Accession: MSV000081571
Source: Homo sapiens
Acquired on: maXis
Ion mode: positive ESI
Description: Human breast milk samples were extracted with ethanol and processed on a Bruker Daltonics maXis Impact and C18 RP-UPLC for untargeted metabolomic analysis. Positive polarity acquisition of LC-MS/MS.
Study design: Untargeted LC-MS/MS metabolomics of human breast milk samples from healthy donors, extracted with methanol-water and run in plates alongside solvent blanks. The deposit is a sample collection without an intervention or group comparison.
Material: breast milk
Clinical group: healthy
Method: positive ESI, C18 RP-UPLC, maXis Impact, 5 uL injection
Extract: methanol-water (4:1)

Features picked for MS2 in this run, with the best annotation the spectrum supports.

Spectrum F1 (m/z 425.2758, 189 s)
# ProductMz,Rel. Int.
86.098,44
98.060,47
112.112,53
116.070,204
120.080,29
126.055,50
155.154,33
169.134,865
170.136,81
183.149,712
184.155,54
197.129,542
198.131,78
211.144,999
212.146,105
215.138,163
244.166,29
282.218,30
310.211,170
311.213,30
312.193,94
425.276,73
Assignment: Ion C21H37N4O5+, likely [M+H]+ of C21H36N4O5; structure open.
Candidates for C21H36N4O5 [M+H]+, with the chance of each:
- 0.14 CC(C)CC(N)C(=O)N1CCCC1C(=O)NC(C(=O)N1CCCC1C(=O)O)C(C)C (in silico)
- 0.04 CCC(C)C(N)C(=O)N1CCCC1C(=O)NC(C(=O)N1CCCC1C(=O)O)C(C)C (in silico)
- 0.82 none of these
Peaks:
- 98.060: C5H8NO+
- 112.112: C7H14N+
- 116.070: C5H10NO2+
- 126.055: C6H8NO2+
- 169.134: C9H17N2O+
- 183.149: C10H19N2O+
- 197.129: C10H17N2O2+
- 211.144: C11H19N2O2+
- 310.211: C16H28N3O3+ (loss of C5H9NO2)
- 425.276: C21H37N4O5+ (precursor)

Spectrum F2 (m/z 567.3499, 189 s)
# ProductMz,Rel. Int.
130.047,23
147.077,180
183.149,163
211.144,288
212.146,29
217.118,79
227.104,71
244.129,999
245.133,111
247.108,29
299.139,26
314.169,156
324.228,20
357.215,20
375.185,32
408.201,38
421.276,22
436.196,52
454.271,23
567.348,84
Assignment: Ion C27H47N6O7+, likely [M+H]+ of C27H46N6O7; structure open.
Candidates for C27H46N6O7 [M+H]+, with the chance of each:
- 0.09 CCC(C)C(NC(=O)C1CCCN1)C(=O)NC(CC(C)C)C(=O)N1CCCC1C(=O)NC(CCC(N)=O)C(=O)O (in silico)
- 0.03 CC(C)CC(N)C(=O)N1CCCC1C(=O)NC(CC(C)C)C(=O)N1CCCC1C(=O)NC(CCC(N)=O)C(=O)O (in silico)
- 0.88 none of these
Peaks:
- 147.077: C5H11N2O3+
- 183.149: C10H19N2O+
- 211.144: C11H19N2O2+
- 217.118: C9H17N2O4+
- 227.104: C11H11N6+
- 244.129: C10H18N3O4+
- 314.169: C12H22N6O4+•
- 567.348: C27H47N6O7+ (precursor)

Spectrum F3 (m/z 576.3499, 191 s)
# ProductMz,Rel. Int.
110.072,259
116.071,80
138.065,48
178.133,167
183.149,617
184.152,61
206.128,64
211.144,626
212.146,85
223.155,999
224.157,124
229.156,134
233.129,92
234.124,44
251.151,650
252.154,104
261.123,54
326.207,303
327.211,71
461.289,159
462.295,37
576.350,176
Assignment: Ion C28H46N7O6+, likely [M+H]+ of C28H45N7O6; structure open. Class: Polypeptides.
Candidates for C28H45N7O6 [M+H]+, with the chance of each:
- 0.13 CC(C)CC(NC(=O)C1CCCN1C(=O)C(CC(C)C)NC(=O)C(N)Cc1cnc[nH]1)C(=O)N1CCCC1C(=O)O
- 0.04 CCC(C)C(NC(=O)C1CCCN1C(=O)C(NC(=O)C(N)Cc1cnc[nH]1)C(C)CC)C(=O)N1CCCC1C(=O)O (in silico)
- 0.03 CCC(C)C(NC(=O)C(N)Cc1cnc[nH]1)C(=O)N1CCCC1C(=O)NC(CC(C)C)C(=O)N1CCCC1C(=O)O (in silico)
- 0.80 none of these
Peaks:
- 110.072: C5H8N3+
- 116.071: C5H10NO2+
- 178.133: C10H16N3+
- 183.149: C10H19N2O+
- 206.128: C11H16N3O+
- 211.144: C11H19N2O2+
- 229.156: C11H21N2O3+
- 233.129: C13H17N2O2+
- 234.124: C12H16N3O2+
- 251.151: C12H19N4O2+
- 261.123: C14H17N2O3+
- 326.207: C16H28N3O4+
- 576.350: C28H46N7O6+ (precursor)

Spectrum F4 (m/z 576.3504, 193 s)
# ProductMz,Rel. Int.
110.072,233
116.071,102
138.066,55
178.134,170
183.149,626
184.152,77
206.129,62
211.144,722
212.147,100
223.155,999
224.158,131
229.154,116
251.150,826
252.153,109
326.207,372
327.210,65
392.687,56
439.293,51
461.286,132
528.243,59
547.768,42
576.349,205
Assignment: Ion C28H46N7O6+, likely [M+H]+ of C28H45N7O6; structure open. Class: Polypeptides.
Candidates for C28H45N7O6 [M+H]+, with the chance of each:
- 0.13 CC(C)CC(NC(=O)C1CCCN1C(=O)C(CC(C)C)NC(=O)C(N)Cc1cnc[nH]1)C(=O)N1CCCC1C(=O)O
- 0.04 CCC(C)C(NC(=O)C1CCCN1C(=O)C(NC(=O)C(N)Cc1cnc[nH]1)C(C)CC)C(=O)N1CCCC1C(=O)O (in silico)
- 0.03 CCC(C)C(NC(=O)C(N)Cc1cnc[nH]1)C(=O)N1CCCC1C(=O)NC(CC(C)C)C(=O)N1CCCC1C(=O)O (in silico)
- 0.80 none of these
Peaks:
- 110.072: C5H8N3+
- 116.071: C5H10NO2+
- 138.066: C6H8N3O+
- 178.134: C10H16N3+
- 183.149: C10H19N2O+
- 206.129: C11H16N3O+
- 211.144: C11H19N2O2+
- 229.154: C11H21N2O3+
- 439.293: C22H39N4O5+ (loss of C6H7N3O)
- 461.286: C23H37N6O4+ (loss of C5H9NO2)
- 576.349: C28H46N7O6+ (precursor)

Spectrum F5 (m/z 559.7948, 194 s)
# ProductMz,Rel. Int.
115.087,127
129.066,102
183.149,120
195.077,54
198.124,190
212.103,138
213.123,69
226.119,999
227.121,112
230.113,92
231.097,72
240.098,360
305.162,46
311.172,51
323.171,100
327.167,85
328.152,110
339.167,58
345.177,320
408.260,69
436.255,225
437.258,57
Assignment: No annotation.

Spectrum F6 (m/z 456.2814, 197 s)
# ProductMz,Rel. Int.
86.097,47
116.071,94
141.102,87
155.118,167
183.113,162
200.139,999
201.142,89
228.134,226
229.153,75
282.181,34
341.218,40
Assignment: Ion C21H38N5O6+, likely [M+H]+ of C21H37N5O6; structure open.
Candidates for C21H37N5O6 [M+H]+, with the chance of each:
- 0.05 CC(C)CC(NC(=O)C(N)CC(N)=O)C(=O)NC(CC(C)C)C(=O)N1CCCC1C(=O)O (in silico)
- 0.04 CCC(C)C(NC(=O)C(N)CC(N)=O)C(=O)NC(CC(C)C)C(=O)N1CCCC1C(=O)O (in silico)
- 0.03 CCC(C)C(NC(=O)C(CC(C)C)NC(=O)C(N)CC(N)=O)C(=O)N1CCCC1C(=O)O (in silico)
- 0.88 none of these
Peaks:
- 86.097: C5H12N+
- 116.071: C5H10NO2+
- 141.102: C7H13N2O+
- 155.118: C8H15N2O+
- 183.113: C9H15N2O2+
- 200.139: C9H18N3O2+
- 228.134: C10H18N3O3+

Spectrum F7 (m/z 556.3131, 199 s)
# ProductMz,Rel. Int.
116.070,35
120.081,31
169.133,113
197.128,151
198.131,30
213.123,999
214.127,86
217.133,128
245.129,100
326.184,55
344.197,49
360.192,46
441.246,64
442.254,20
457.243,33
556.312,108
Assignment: Ion C29H42N5O6+, likely [M+H]+ of C29H41N5O6; structure open. Class: Polypeptides.
Candidates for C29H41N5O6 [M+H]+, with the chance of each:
- 0.21 CC(C)C(N)C(=O)N1CCCC1C(=O)NC(Cc1ccccc1)C(=O)N1CCCC1C(=O)N1CCCC1C(=O)O (in silico)
- 0.79 none of these
Peaks:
- 169.133: C9H17N2O+
- 213.123: C10H17N2O3+
- 217.133: C13H17N2O+
- 245.129: C14H17N2O2+
- 344.197: C19H26N3O3+
- 360.192: C19H26N3O4+ (loss of C10H16N2O2)
- 556.312: C29H42N5O6+ (precursor)

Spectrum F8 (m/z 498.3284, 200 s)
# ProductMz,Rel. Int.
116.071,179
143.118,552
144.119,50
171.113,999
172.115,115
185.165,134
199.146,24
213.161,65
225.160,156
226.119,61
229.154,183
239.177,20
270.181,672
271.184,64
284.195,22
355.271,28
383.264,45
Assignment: Ion C24H44N5O6+, likely [M+H]+ of C24H43N5O6; structure open.
Peaks:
- 116.071: C5H10NO2+
- 143.118: C7H15N2O+
- 171.113: C8H15N2O2+
- 185.165: C10H21N2O+
- 213.161: C11H21N2O2+
- 225.160: C12H21N2O2+
- 226.119: C10H16N3O3+
- 229.154: C11H21N2O3+
- 270.181: C13H24N3O3+
- 383.264: C19H35N4O4+ (loss of C5H9NO2)

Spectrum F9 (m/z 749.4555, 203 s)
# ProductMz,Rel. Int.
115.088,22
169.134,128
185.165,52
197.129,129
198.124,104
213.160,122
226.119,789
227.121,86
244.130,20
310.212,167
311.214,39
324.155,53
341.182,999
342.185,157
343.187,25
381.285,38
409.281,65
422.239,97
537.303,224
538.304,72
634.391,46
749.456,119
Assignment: Ion C36H61N8O9+, likely [M+H]+ of C36H60N8O9; structure open.
Peaks:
- 169.134: C9H17N2O+
- 185.165: C10H21N2O+
- 197.129: C10H17N2O2+
- 198.124: C9H16N3O2+
- 213.160: C11H21N2O2+
- 226.119: C10H16N3O3+
- 310.212: C16H28N3O3+
- 537.303: C25H41N6O7+
- 634.391: C31H52N7O7+ (loss of C5H9NO2)
- 749.456: C36H61N8O9+ (precursor)

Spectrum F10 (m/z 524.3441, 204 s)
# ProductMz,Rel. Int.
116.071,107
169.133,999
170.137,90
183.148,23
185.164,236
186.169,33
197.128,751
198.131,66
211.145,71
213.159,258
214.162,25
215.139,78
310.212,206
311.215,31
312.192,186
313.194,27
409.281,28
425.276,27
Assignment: Ion C26H46N5O6+, likely [M+H]+ of C26H45N5O6; structure open. Class: Polypeptides.
Candidates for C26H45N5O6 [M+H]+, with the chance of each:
- 0.45 CC(C)CC(NC(=O)C(N)C(C)C)C(=O)N1CCCC1C(=O)NC(C(=O)N1CCCC1C(=O)O)C(C)C
- 0.05 CCC(C)C(NC(=O)C(N)C(C)C)C(=O)N1CCCC1C(=O)NC(C(=O)N1CCCC1C(=O)O)C(C)C (in silico)
- 0.50 none of these
Peaks:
- 116.071: C5H10NO2+
- 169.133: C9H17N2O+
- 185.164: C10H21N2O+
- 197.128: C10H17N2O2+
- 211.145: C11H19N2O2+
- 213.159: C11H21N2O2+
- 215.139: C10H19N2O3+
- 310.212: C16H28N3O3+
- 312.192: C15H26N3O4+

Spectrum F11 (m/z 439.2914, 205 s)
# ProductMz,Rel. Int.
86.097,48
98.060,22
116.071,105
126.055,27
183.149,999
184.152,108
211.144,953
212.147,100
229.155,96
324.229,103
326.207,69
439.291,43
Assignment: Ion C22H39N4O5+, likely [M+H]+ of C22H38N4O5; structure open. Class: Polypeptides.
Candidates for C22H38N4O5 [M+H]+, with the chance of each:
- 0.07 CC(C)CC(N)C(=O)N1CCCC1C(=O)NC(CC(C)C)C(=O)N1CCCC1C(=O)O (in silico)
- 0.04 CCC(C)C(N)C(=O)N1CCCC1C(=O)NC(CC(C)C)C(=O)N1CCCC1C(=O)O (in silico)
- 0.03 CCC(C)C(NC(=O)C1CCCN1C(=O)C(N)CC(C)C)C(=O)N1CCCC1C(=O)O (in silico)
- 0.86 none of these
Peaks:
- 86.097: C5H12N+
- 116.071: C5H10NO2+
- 183.149: C10H19N2O+
- 211.144: C11H19N2O2+
- 229.155: C11H21N2O3+
- 324.229: C17H30N3O3+ (loss of C5H9NO2)
- 326.207: C16H28N3O4+ (loss of C6H11NO)
- 439.291: C22H39N4O5+ (precursor)

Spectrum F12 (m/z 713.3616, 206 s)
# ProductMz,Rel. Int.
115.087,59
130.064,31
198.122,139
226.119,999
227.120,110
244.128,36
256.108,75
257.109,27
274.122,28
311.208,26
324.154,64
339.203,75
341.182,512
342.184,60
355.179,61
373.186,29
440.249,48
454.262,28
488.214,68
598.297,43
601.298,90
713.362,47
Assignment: Ion C34H49N8O9+, likely [M+H]+ of C34H48N8O9; structure open. Class: Polypeptides.
Peaks:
- 115.087: C5H11N2O+
- 198.122: C7H14N6O+•
- 226.119: C10H16N3O3+
- 256.108: C14H14N3O2+
- 440.249: C20H34N5O6+
- 488.214: C23H30N5O7+
- 598.297: C29H40N7O7+ (loss of C5H9NO2)
- 601.298: C29H41N6O8+ (loss of C5H8N2O)
- 713.362: C34H49N8O9+ (precursor)

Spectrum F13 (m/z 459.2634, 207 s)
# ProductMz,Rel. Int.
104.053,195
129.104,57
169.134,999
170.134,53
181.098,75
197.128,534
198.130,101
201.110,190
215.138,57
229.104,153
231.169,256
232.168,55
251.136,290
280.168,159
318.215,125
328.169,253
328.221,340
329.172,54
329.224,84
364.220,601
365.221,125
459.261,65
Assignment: Ion C21H39N4O5S+, likely [M+H]+ of C21H38N4O5S; structure open. Class: Carboxylic acids and derivatives.
Candidates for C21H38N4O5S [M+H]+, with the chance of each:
- 0.14 CSCCC(N)C(=O)N1CCCC1C(=O)NC(C(=O)NC(CC(C)C)C(=O)O)C(C)C (in silico)
- 0.09 CCC(C)C(NC(=O)C(NC(=O)C1CCCN1C(=O)C(N)CCSC)C(C)C)C(=O)O (in silico)
- 0.77 none of these
Peaks:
- 104.053: C4H10NS+
- 169.134: C9H17N2O+
- 181.098: C9H13N2O2+
- 197.128: C10H17N2O2+
- 215.138: C10H19N2O3+
- 229.104: C15H17S+
- 231.169: C11H23N2O3+
- 251.136: C8H19N4O5+
- 280.168: C11H26N3O3S+ (loss of C10H13NO2)
- 328.169: C15H26N3O3S+ (loss of C6H13NO2)
- 459.261: C21H39N4O5S+ (precursor)

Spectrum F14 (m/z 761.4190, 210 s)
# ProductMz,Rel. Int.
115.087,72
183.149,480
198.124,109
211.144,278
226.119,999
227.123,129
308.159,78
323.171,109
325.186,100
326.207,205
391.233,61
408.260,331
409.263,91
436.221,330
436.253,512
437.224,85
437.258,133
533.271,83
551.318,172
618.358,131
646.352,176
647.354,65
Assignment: Ion C36H57N8O10+, likely [M+H]+ of C36H56N8O10; structure open. Class: Polypeptides.
Peaks:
- 115.087: C5H11N2O+
- 183.149: C10H19N2O+
- 198.124: C9H16N3O2+
- 211.144: C11H19N2O2+
- 226.119: C10H16N3O3+
- 326.207: C16H28N3O4+
- 551.318: C26H43N6O7+

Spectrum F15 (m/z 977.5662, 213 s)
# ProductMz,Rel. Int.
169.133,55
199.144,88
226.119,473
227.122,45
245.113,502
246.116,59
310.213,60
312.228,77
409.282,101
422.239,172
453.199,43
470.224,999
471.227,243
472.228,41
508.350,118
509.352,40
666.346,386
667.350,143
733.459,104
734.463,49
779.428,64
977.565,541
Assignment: Unknown.

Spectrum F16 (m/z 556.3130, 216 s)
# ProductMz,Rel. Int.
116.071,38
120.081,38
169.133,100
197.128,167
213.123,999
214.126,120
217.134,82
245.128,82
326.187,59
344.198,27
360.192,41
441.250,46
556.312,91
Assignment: Ion C29H42N5O6+, likely [M+H]+ of C29H41N5O6; structure open. Class: Polypeptides.
Candidates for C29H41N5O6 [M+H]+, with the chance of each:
- 0.21 CC(C)C(N)C(=O)N1CCCC1C(=O)NC(Cc1ccccc1)C(=O)N1CCCC1C(=O)N1CCCC1C(=O)O (in silico)
- 0.79 none of these
Peaks:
- 169.133: C9H17N2O+
- 197.128: C10H17N2O2+
- 213.123: C10H17N2O3+
- 217.134: C13H17N2O+
- 245.128: C14H17N2O2+
- 326.187: C19H24N3O2+
- 360.192: C19H26N3O4+ (loss of C10H16N2O2)
- 441.250: C24H33N4O4+ (loss of C5H9NO2)
- 556.312: C29H42N5O6+ (precursor)

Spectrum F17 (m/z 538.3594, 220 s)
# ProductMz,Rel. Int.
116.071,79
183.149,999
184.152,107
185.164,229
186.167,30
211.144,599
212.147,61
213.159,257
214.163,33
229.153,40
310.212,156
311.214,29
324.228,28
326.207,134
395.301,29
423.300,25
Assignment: No annotation.

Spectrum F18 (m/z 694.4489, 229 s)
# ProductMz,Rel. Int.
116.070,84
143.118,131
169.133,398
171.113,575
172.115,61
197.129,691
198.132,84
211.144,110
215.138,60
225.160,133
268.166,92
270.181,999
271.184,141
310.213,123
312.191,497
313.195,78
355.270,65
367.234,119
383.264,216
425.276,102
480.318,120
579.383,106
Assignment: Ion C34H60N7O8+, likely [M+H]+ of C34H59N7O8; structure open. Class: Polypeptides.
Peaks:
- 116.070: C5H10NO2+
- 143.118: C7H15N2O+
- 169.133: C9H17N2O+
- 171.113: C8H15N2O2+
- 197.129: C10H17N2O2+
- 211.144: C11H19N2O2+
- 215.138: C10H19N2O3+
- 225.160: C12H21N2O2+
- 268.166: C13H22N3O3+
- 270.181: C13H24N3O3+
- 310.213: C16H28N3O3+
- 312.191: C15H26N3O4+
- 355.270: C18H35N4O3+
- 425.276: C21H37N4O5+
- 480.318: C24H42N5O5+

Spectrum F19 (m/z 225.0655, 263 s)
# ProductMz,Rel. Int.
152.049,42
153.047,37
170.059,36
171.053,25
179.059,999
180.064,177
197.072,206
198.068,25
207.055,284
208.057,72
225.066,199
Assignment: C13H8N2O2, seen as [M+H]+. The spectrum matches phenazine-1-carboxylic acid, c1cccc2nc3c(C(=O)O)cccc3nc12 (MSI level 2). Compound class: Organoheterocyclic compounds > Diazanaphthalenes.
Peaks:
- 152.049: C11H6N+ (loss of C2H3NO2)
- 170.059: C11H8NO+ (loss of C2HNO)
- 179.059: C12H7N2+ (loss of CH2O2)
- 197.072: C12H9N2O+ (loss of CO)
- 207.055: C13H7N2O+ (loss of H2O)
- 225.066: C13H9N2O2+ (precursor)

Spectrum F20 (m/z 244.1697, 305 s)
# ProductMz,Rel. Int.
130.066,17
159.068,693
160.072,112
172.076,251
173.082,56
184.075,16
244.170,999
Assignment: Best structure, with high confidence: HHQ, CCCCCCCc1cc(=O)c2ccccc2[nH]1 (C16H21NO, [M+H]+). Class: Quinolines and derivatives.
Candidates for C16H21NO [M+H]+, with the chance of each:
- 1.00 HHQ, CCCCCCCc1cc(=O)c2ccccc2[nH]1
- 0.00 none of these
Peaks:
- 159.068: C10H9NO+•
- 172.076: C11H10NO+ (piece *CCc1cc(=O)c2ccccc2[nH]1)
- 244.170: C16H22NO+ (precursor)

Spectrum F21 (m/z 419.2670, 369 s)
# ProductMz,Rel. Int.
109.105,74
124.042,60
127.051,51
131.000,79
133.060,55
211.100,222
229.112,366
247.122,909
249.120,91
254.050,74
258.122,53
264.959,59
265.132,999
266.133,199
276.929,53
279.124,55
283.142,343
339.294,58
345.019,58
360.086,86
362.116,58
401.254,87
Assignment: No annotation.

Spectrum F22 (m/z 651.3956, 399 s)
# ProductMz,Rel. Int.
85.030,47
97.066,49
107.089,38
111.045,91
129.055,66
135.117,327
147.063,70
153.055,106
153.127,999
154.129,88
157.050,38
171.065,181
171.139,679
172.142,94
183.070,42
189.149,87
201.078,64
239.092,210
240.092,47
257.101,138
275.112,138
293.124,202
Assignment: The ion is C32H59O13+. Class: Fatty Acyls.
Peaks:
- 111.045: C6H7O2+
- 129.055: C6H9O3+
- 135.117: C10H15+
- 153.055: C8H9O3+
- 153.127: C10H17O+
- 171.065: C8H11O4+
- 171.139: C10H19O2+
- 189.149: C10H21O3+
- 239.092: C12H15O5+
- 257.101: C12H17O6+
- 275.112: C12H19O7+
- 293.124: C12H21O8+

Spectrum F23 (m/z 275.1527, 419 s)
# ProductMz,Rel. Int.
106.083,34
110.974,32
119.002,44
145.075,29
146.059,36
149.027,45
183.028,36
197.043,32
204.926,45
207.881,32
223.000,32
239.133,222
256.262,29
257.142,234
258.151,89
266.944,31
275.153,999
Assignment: Unassigned.

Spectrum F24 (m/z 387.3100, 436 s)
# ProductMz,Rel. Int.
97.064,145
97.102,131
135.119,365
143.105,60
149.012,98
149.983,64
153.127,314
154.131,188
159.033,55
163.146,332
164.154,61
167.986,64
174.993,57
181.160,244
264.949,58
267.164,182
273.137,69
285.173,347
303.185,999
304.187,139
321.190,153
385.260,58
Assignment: Unknown.

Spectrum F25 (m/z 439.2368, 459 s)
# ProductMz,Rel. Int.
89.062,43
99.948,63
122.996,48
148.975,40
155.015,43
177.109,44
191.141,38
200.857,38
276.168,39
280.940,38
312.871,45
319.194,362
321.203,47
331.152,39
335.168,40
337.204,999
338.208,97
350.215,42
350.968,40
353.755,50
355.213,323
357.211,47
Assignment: Unknown.

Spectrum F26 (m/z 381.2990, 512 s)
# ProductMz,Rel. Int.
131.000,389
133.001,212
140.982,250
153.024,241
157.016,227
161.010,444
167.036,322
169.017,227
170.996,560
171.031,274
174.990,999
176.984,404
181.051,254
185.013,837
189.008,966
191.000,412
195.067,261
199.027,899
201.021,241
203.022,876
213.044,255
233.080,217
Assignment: No confident match or formula.

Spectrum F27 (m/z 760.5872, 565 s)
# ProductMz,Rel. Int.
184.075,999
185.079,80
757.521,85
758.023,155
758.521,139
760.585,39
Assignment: Fragments are those of a phosphatidylcholine. Mass fits PC 34:1, C42H82NO8P, as [M+H]+.
